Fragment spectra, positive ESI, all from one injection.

add_spectrum(title=1, charge="1+", precursorMz=927.7426, mz=[927.7443, 760.5441, 636.6064, 534.4026, 527.1672, 428.6566, 415.6639, 324.2665, 216.9910, 194.1436, 187.0126, 109.1015, 107.0860, 95.0862, 93.0705, 92.0922, 91.0550, 88.1130, 81.0707, 75.0215, 69.0707, 67.0552], intensity=[100, 3, 3, 2, 2, 2, 2, 2, 2, 2, 2, 5, 2, 11, 4, 2, 3, 3, 13, 2, 4, 12], assignment=["precursor", "", "", "", "", "", "", "", "", "", "", "C8H13+", "C8H11+", "C7H11+", "C7H9+", "", "C7H7+", "", "C6H9+", "", "C5H9+", "C5H7+"])
Annotation: Tentative composition C59H100NaO6+. Retention time: 12.8 min.

add_spectrum(title=2, charge="1+", precursorMz=825.6953, mz=[825.6966, 731.5519, 590.8601, 523.4796, 427.9194, 277.3314, 266.9881, 142.0770, 135.1173, 123.1179, 121.1016, 109.1018, 97.1018, 95.0863, 93.0895, 92.0840, 85.1021, 83.0866, 81.0708, 71.0864, 69.0707, 67.0552], intensity=[100, 2, 2, 2, 2, 2, 2, 2, 2, 2, 3, 8, 3, 15, 2, 4, 3, 3, 12, 10, 7, 9], assignment=["precursor", "", "", "", "", "", "", "", "C10H15+", "C9H15+", "C9H13+", "C8H13+", "C7H13+", "C7H11+", "", "", "C6H13+", "C6H11+", "C6H9+", "C5H11+", "C5H9+", "C5H7+"])
Annotation: Tentative composition C51H94NaO6+. Retention time: 12.9 min.

add_spectrum(title=3, charge="1+", precursorMz=883.7736, mz=[883.7730, 655.2642, 648.1649, 579.5377, 577.5153, 495.2202, 233.8397, 109.1019, 97.1020, 95.0863, 85.1020, 83.0863, 81.0707, 80.0888, 76.9617, 71.0864, 69.0708, 67.0552, 65.0140], intensity=[100, 2, 2, 3, 3, 2, 2, 7, 6, 12, 6, 7, 11, 1, 1, 12, 3, 8, 1], assignment=["precursor", "", "", "", "", "", "", "C8H13+", "C7H13+", "C7H11+", "C6H13+", "C6H11+", "C6H9+", "", "", "C5H11+", "C5H9+", "C5H7+", ""])
Annotation: Likely formula C55H104O6 ([M+Na]+, ion C55H104NaO6+). Class: Glycerolipids. (p = 0.94). Retention time: 13.7 min.

add_spectrum(title=4, charge="1+", precursorMz=906.8505, mz=[774.6254, 633.5822, 608.5745, 607.5680, 606.5507, 605.5519, 579.5352, 577.5172, 523.8961, 462.3846, 416.2713, 135.1170, 109.1019, 97.1020, 95.0860, 93.0709, 85.1019, 83.0863, 81.0707, 71.0865, 69.0708, 67.0551], intensity=[3, 11, 4, 45, 22, 100, 5, 5, 4, 3, 3, 5, 17, 17, 41, 5, 16, 20, 23, 21, 17, 16], assignment=["", "", "", "C39H75O4+", "C38H72NO4+", "C39H73O4+", "", "", "", "", "", "C10H15+", "C8H13+", "C7H13+", "C7H11+", "C7H9+", "C6H13+", "C6H11+", "C6H9+", "C5H11+", "C5H9+", "C5H7+"])
Annotation: Composition C57H112NO6+; not identified further. Class: Glycerolipids. (p = 1.00). Retention time: 13.9 min.

add_spectrum(title=5, charge="1+", precursorMz=880.8344, mz=[824.1565, 608.5671, 607.5641, 580.5380, 579.5363, 479.6604, 230.2532, 137.1328, 123.1170, 109.1020, 97.1019, 95.0863, 92.0910, 90.0476, 85.1020, 83.0862, 81.0709, 71.0864, 69.0708, 67.0552], intensity=[3, 4, 43, 14, 100, 3, 3, 4, 6, 22, 13, 30, 8, 3, 23, 15, 26, 39, 16, 14], assignment=["", "", "", "", "C37H71O4+", "", "", "", "C9H15+", "C8H13+", "C7H13+", "C7H11+", "", "", "C6H13+", "C6H11+", "C6H9+", "C5H11+", "C5H9+", "C5H7+"])
Annotation: Likely formula C55H106O6 ([M+NH4]+, ion C55H110NO6+). Class: Glycerolipids. (p = 0.99). Retention time: 13.9 min.

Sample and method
Species: Homo sapiens
Sample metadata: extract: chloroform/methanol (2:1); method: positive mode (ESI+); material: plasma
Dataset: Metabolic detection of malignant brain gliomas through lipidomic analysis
Tags: Malignant brain gliomas, Lipidomics
